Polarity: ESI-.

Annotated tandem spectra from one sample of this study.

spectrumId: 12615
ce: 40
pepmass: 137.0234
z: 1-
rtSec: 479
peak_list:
  92.919: 6
  93.033: 100  # C6H5O- (loss of CO2)
  109.028: 7  # C6H5O2- (loss of CO)
  137.021: 62
The ion is C7H5O3-.

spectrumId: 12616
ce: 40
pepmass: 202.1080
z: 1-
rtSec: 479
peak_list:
  81.020: 6  # CH5O4-
  127.867: 7
  130.086: 22  # C6H12NO2- (loss of C3H4O2)
  158.118: 17  # C8H16NO2- (loss of CO2)
  159.892: 11
  164.835: 16
  202.109: 100  # C9H16NO4- (precursor)
The ion is C9H16NO4-. Class: Carboxylic acids and derivatives.

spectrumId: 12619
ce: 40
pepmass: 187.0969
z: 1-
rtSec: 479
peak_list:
  57.033: 4  # C3H5O-
  79.956: 5
  97.065: 10  # C6H9O- (loss of C3H6O3)
  107.049: 24
  123.080: 4  # C8H11O- (loss of CH2O2 + H2O)
  125.096: 100  # C8H13O- (loss of CH2O3)
  125.117: 4
  187.096: 82  # C9H15O4- (precursor)
Tentative: Azelaic acid (C9H16O4, [M-H]-), O=C(O)CCCCCCCC(=O)O, or a close isomer.

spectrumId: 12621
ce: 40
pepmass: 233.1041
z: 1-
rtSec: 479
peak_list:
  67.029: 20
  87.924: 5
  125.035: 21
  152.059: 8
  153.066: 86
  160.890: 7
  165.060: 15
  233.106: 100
Unknown.

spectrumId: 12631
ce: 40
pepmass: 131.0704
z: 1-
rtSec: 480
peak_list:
  85.065: 93  # C5H9O- (loss of CH2O2)
  87.044: 4  # C4H7O2- (loss of C2H4O)
  131.070: 100  # C6H11O3- (precursor)
The ion is C6H11O3-. Class: Fatty Acyls.

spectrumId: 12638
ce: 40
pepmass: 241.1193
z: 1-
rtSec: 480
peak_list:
  82.029: 18  # C4H4NO-
  112.039: 5  # C5H6NO2-
  127.049: 3  # C5H7N2O2-
  130.086: 6  # C6H12NO2-
  141.102: 11  # C7H13N2O-
  150.916: 2
  168.092: 3
  169.098: 4  # C8H13N2O2- (loss of C3H4O2)
  197.129: 51  # C10H17N2O2- (loss of CO2)
  241.118: 100  # C11H17N2O4- (precursor)
Likely formula C11H18N2O4 ([M-H]-, ion C11H17N2O4-). Class: Carboxylic acids and derivatives.
Candidates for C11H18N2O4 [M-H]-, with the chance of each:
0.41 Pyroglutamylleucine, CC(C)CC(NC(=O)C1CCC(=O)N1)C(=O)O
0.28 PyroglutamylIsoleucine, CCC(C)C(NC(=O)C1CCC(=O)N1)C(=O)O
0.05 2-[(5-oxopyrrolidine-2-carbonyl)amino]hexanoic acid, CCCCC(NC(=O)C1CCC(=O)N1)C(=O)O
0.26 something else

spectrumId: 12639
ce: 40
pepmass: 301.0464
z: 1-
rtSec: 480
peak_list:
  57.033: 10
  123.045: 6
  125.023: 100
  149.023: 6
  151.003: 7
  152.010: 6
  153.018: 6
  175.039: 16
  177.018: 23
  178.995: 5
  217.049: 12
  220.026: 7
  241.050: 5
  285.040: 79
No confident match or formula.

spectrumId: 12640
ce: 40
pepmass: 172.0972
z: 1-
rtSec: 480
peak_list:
  83.929: 6
  87.002: 6
  88.039: 7  # C3H6NO2- (loss of C5H8O)
  99.925: 29
  111.080: 5  # C7H11O- (loss of CH3NO2)
  115.920: 9
  127.956: 13
  128.106: 6  # C7H14NO- (loss of CO2)
  130.065: 7
  130.086: 100  # C6H12NO2- (loss of C2H2O)
  144.044: 13
  172.097: 43  # C8H14NO3- (precursor)
Likely formula C8H15NO3 ([M-H]-, ion C8H14NO3-).
Candidates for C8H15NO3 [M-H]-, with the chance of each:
0.38 N-acetyl-l-leucine, CC(=O)NC(CC(C)C)C(=O)O
0.06 N-Acetyl-allo-isoleucine, CCC(C)C(NC(C)=O)C(=O)O
0.04 N-acetyl-d-norleucine, CCCCC(NC(C)=O)C(=O)O
0.52 something else
